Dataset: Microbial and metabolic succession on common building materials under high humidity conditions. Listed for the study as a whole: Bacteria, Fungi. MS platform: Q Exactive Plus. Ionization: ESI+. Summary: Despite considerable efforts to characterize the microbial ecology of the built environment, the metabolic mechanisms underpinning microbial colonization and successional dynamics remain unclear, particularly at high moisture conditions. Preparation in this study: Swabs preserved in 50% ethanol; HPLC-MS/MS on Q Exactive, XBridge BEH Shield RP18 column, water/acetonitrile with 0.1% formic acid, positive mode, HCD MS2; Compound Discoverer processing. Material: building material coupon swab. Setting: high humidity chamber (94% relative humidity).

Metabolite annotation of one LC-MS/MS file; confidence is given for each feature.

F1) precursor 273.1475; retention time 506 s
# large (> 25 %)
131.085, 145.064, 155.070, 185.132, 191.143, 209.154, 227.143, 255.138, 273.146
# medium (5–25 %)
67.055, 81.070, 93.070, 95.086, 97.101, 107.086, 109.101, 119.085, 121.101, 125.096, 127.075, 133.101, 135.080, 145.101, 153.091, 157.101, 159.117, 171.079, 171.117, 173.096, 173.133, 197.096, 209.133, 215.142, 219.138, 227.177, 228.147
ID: Composition C17H21O3+; not identified further. Confidence 1.00.

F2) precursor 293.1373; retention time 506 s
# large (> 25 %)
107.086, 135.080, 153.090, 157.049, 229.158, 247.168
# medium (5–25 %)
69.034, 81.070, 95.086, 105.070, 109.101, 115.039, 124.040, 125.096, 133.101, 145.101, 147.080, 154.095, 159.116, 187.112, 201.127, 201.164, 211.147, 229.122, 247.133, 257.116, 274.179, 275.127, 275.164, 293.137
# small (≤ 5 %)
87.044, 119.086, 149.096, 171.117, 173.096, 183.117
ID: Composition C16H21O5+; not identified further. Confidence 0.94.

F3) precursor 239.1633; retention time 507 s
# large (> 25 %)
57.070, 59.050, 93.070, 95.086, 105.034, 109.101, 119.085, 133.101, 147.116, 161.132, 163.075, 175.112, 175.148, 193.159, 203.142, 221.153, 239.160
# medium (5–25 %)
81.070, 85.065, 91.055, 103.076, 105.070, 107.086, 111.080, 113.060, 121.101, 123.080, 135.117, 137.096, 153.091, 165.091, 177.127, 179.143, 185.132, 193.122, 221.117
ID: Ion C14H23O3+, likely [M+H]+ of C14H22O3; structure open. Confidence 0.73.

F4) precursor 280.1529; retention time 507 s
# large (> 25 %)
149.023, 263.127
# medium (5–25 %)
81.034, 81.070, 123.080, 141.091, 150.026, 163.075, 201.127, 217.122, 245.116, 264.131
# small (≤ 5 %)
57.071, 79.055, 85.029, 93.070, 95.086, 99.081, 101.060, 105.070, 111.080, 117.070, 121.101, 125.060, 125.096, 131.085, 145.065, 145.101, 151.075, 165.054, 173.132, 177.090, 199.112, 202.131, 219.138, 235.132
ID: Ion C15H22NO4+, likely [M+NH4]+ of C15H18O4; structure open. Confidence 0.81.

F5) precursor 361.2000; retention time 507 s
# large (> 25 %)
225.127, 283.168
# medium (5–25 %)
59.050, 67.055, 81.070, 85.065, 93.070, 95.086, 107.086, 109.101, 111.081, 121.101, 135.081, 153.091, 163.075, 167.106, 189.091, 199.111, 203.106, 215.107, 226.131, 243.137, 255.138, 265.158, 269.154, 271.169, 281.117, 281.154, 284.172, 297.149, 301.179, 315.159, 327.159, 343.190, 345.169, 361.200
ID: Composition C21H29O5+; not identified further. Confidence 1.00.

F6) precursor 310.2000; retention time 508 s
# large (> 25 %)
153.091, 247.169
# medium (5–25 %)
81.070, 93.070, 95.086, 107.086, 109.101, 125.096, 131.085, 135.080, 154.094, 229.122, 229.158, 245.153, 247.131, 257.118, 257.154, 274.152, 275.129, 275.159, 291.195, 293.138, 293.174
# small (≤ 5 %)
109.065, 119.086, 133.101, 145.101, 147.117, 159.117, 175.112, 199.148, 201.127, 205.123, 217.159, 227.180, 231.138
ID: Ion C17H28NO4+, likely [M+NH4]+ of C17H24O4; structure open. Confidence 0.92.

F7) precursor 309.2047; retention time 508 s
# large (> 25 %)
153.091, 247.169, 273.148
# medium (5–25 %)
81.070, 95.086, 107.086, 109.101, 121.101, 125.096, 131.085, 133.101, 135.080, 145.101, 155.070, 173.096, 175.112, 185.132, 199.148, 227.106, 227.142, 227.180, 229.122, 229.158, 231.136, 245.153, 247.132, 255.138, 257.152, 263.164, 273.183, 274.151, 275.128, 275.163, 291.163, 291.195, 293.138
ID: Composition C18H29O4+; not identified further. Confidence 0.93.

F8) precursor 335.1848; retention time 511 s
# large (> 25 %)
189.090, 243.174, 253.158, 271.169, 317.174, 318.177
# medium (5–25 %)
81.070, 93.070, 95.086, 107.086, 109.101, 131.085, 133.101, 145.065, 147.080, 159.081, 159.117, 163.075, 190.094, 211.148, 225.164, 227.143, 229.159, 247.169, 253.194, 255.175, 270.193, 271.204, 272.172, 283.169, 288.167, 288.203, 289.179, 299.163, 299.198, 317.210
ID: Composition C19H27O5+; not identified further. Confidence 1.00.

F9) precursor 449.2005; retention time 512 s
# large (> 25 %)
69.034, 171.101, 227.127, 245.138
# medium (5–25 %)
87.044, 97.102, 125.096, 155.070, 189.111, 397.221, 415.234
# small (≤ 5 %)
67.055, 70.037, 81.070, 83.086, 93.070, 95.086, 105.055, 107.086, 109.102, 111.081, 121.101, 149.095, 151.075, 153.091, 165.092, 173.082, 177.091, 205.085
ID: Ion formula probably C20H33O11+. This ion alone may not settle the call. Confidence 0.73.

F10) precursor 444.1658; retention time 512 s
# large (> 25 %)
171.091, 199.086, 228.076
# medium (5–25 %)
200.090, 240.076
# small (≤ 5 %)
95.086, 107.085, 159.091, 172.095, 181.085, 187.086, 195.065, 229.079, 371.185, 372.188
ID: Formula C24H21N5O4, ion [M+H]+. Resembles BRD-K35234321-001-01-9 (N12C(=O)C(C)N3C1C(O)(CC1C(=O)NC3(C)c3nc4ccccc4c(=O)n31)c1ccccc12) but not peak for peak; possibly an isomer. Compound class: Organoheterocyclic compounds / Diazanaphthalenes.

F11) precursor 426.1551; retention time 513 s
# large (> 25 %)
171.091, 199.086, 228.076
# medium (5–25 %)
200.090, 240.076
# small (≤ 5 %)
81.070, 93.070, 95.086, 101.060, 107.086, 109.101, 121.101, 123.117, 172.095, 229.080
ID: Composition C24H20N5O3+; not identified further. Likely class: Diazanaphthalenes. Confidence 1.00.

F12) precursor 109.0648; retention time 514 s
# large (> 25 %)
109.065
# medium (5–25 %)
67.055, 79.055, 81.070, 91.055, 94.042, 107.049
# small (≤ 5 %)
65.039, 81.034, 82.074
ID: Composition C7H9O+; not identified further. Confidence 1.00.

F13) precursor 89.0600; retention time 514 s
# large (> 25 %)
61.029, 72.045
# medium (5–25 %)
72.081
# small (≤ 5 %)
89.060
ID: Composition C4H9O2+; not identified further. Possibly formed in the source. Confidence 0.98.

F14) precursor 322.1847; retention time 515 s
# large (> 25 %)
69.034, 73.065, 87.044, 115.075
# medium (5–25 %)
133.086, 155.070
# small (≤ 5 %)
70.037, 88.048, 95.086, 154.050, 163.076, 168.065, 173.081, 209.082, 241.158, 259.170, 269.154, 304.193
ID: Ion C14H28NO7+, likely [M+NH4]+ of C14H24O7; structure open. Confidence 0.96.
Possible structures for C14H24O7 [M+NH4]+ (probability): CCOC(=O)CC(C)OC(=O)CC(C)OC(=O)CC(C)O (0.39) | none of these (0.61)

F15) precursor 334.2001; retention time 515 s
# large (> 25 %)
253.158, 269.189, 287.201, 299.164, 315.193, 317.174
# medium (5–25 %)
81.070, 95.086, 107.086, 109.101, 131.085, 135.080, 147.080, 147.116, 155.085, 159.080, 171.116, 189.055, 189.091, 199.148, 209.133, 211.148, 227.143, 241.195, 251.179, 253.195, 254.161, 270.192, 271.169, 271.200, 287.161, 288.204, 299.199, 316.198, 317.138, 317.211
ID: Ion C19H28NO4+, likely [M+NH4]+ of C19H24O4; structure open. Confidence 0.92.
Possible structures for C19H24O4 [M+NH4]+ (probability): CC(=O)c1ccc2c(c1)C(O)CC1C(C)(C(=O)O)CCCC21C (0.35) | none of these (0.65)

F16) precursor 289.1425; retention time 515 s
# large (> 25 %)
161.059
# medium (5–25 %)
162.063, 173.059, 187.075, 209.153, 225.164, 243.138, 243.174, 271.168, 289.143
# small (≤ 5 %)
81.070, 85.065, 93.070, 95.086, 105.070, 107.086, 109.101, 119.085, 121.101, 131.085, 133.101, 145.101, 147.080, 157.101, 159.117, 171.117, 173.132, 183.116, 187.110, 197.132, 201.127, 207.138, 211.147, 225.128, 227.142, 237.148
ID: Ion C17H21O4+, likely [M+H]+ of C17H20O4; structure open. Likely class: Prenol lipids. Confidence 0.93.
Possible structures for C17H20O4 [M+H]+ (probability): CC1(C(=O)O)CCCC2(C)c3ccc(O)cc3C(=O)CC12 (0.44) | none of these (0.56)

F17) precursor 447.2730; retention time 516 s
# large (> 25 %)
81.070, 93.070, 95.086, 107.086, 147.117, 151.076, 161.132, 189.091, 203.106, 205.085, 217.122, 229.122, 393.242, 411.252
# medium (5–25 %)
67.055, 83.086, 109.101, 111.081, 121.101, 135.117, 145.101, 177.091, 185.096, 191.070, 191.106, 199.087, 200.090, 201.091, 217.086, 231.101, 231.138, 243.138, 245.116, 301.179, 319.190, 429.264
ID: Composition C26H39O6+; not identified further. Confidence 0.99.

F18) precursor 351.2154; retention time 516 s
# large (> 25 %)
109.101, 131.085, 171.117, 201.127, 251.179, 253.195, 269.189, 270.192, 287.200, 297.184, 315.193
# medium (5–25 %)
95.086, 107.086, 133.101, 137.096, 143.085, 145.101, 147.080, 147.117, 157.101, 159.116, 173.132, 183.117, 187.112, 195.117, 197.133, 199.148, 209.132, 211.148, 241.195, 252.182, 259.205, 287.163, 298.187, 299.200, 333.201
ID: Composition C20H31O5+; not identified further. Confidence 1.00.
